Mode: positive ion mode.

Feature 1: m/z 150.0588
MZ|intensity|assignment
56.050|95|C3H6N+
57.053|3|
61.011|28|C2H5S+
62.982|13|
68.983|2|
74.024|4|C2H4NO2+
74.060|7|C3H8NO+
80.948|2|
82.014|6|
82.945|47|
84.045|6|C4H6NO+
85.029|3|C4H5O2+
85.048|4|
86.060|9|
86.993|4|
87.026|10|C4H7S+
90.903|2|
90.977|2|
100.024|18|
102.055|30|C4H8NO2+
103.059|2|
104.053|100|C4H10NS+
105.004|6|
105.056|5|
110.009|11|
118.035|3|
120.003|18|
128.020|41|
129.021|2|
131.054|2|
132.054|3|
132.988|3|
133.032|74|C5H9O2S+
134.036|3|
146.030|3|
150.059|12|C5H12NO2S+ (precursor)
Result: [M+H]+ of C5H11NO2S. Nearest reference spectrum Methionine, CSCCC(N)C(=O)O; the fit is partial, so an isomer is as likely. RT 0.3 min.

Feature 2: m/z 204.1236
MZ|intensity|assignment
60.081|18|C3H10N+ protonated trimethylamine
85.029|100|C4H5O2+ acylcarnitine marker
86.032|4|
144.102|3|C7H14NO2+
145.050|15|C6H9O4+ (*CC(CC(=O)O)OC(C)=O)
204.124|38|C9H18NO4+ (precursor)
Result: Acetylcarnitine, C9H18NO4, [M]+, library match (level 2). SMILES CC(=O)OC(CC(=O)O)C[N+](C)(C)C Lipid shorthand: CAR 2:0. Regioisomers cannot be ruled out by MS2. RT 0.3 min.

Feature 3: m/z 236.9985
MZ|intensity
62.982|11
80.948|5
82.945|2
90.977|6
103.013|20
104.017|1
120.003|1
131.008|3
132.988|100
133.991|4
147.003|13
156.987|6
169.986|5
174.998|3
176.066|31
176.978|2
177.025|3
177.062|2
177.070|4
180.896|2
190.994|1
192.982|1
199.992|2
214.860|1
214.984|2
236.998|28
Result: Unknown. RT 0.3 min.

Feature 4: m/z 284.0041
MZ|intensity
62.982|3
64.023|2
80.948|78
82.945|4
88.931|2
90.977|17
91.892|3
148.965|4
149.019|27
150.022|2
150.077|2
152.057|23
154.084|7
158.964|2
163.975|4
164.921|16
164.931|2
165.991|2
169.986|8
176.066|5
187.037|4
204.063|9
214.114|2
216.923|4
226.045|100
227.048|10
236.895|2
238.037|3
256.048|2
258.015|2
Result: No annotation. RT 0.4 min.

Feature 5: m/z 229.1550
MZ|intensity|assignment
58.066|2|C3H8N+
60.081|3|C3H10N+
62.982|1|
70.066|7|C4H8N+
80.948|2|
82.945|1|
86.097|1|C5H12N+
87.977|1|
90.977|1|
114.055|1|C5H8NO2+
124.076|1|C7H10NO+
128.951|1|
142.087|13|C7H12NO2+
143.090|1|
170.082|1|C8H12NO3+
229.155|100|C11H21N2O3+ (precursor)
Result: The ion is C11H21N2O3+. RT 0.4 min.
Ranked candidates for C11H20N2O3 [M]+: 0.30 Tmap, CC(C(=O)N1CCCC1C(=O)[O-])[N+](C)(C)C | 0.70 none of these

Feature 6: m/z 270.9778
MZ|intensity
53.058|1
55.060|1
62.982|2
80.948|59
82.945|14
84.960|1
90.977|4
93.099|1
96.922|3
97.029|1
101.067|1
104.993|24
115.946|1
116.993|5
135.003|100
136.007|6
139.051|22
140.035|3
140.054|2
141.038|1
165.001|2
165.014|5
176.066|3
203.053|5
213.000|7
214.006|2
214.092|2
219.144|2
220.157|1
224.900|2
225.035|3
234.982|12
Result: Not annotated. RT 0.4 min.

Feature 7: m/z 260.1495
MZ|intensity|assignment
60.081|15|C3H10N+
65.927|2|
67.067|2|
80.948|43|
82.945|9|
85.029|100|C4H5O2+
86.032|3|
86.097|7|C5H12N+
90.977|4|
98.108|2|
99.044|56|C5H7O2+
100.048|5|
113.111|2|
117.055|9|C5H9O3+
119.121|2|
134.019|2|
135.003|61|
136.076|8|C8H10NO+
137.942|2|
144.102|7|C7H14NO2+
145.050|6|C6H9O4+
149.019|3|
165.055|2|
166.824|2|
185.082|2|
201.076|20|C9H13O5+
203.046|2|
216.033|6|
229.032|7|
244.119|2|
244.908|2|
260.150|84|C12H22NO5+ (precursor)
Result: Lipid: CAR 5:1;O (C12H21NO5, [M+H]+). RT 0.4 min.

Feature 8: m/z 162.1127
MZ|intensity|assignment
57.034|1|
58.066|1|
60.081|19|C3H10N+
61.085|1|
62.982|1|
73.011|1|
84.960|5|
85.029|5|C4H5O2+
100.076|1|
102.092|6|C5H12NO+
102.970|1|
103.039|23|C4H7O3+
104.043|1|
128.951|1|
145.032|1|
162.113|100|C7H16NO3+ (precursor)
Result: The ion is C7H16NO3+. RT 0.4 min.

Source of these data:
Organism or sample type: Homo sapiens
Mass spectrometer: Q Exactive
Material: serum
Study: U19 T1000 Serum Untargeted Metabolomics
Tags: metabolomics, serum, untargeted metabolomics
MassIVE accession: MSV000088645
